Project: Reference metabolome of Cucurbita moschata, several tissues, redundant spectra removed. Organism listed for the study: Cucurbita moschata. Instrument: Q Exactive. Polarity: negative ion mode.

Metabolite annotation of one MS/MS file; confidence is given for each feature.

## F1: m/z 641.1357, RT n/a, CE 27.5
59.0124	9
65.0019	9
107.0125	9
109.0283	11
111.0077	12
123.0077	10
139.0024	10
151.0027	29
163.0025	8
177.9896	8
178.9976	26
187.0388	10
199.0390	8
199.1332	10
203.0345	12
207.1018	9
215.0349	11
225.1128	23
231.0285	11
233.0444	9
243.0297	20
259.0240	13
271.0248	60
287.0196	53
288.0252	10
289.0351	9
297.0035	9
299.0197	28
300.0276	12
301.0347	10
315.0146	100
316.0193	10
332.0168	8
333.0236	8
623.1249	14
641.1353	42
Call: Likely formula C27H30O18 ([M-H]-, ion C27H29O18-).
Assigned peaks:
  641.1353: C27H29O18- precursor
  300.0276: C15H8O7-•
  243.0297: C13H7O5-
  215.0349: C12H7O4-

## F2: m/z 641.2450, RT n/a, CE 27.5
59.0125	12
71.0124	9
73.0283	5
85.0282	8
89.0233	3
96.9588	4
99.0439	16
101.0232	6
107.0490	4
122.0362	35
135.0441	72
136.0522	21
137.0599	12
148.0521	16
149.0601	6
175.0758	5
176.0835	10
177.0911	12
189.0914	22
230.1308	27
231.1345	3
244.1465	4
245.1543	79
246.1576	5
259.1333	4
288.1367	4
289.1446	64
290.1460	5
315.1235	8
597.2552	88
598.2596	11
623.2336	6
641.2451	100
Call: Formula C33H32F2N8O4 ([M-H]-), rings plus double bonds: 21. No structure assigned.
Assigned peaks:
  641.2451: C33H31F2N8O4- precursor
  623.2336: C33H29F2N8O3- (H2O lost)
  597.2552: C32H31F2N8O2- (CO2 lost)
  315.1235: C11H16FN6O4-
  176.0835: C9H10N3O-
  148.0521: C7H6N3O-
  136.0522: C6H6N3O-
  122.0362: C5H4N3O-

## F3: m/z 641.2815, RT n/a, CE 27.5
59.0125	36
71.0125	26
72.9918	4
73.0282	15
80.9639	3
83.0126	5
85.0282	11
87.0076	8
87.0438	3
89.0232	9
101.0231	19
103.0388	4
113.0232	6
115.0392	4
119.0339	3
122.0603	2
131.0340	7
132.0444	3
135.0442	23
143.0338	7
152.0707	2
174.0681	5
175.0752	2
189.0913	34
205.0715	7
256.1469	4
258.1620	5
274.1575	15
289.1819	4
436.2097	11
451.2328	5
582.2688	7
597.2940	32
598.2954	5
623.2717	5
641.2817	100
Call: Formula only (level 4): C31H37F3N8O4, [M-H]-.
Assigned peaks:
  641.2817: C31H36F3N8O4- precursor
  623.2717: C31H34F3N8O3- (H2O lost)
  597.2940: C30H36F3N8O2- (CO2 lost)
  582.2688: C29H33F3N8O2-•
  258.1620: C15H20N3O-
  205.0715: C7H8F3N4-
  72.9918: F3O-
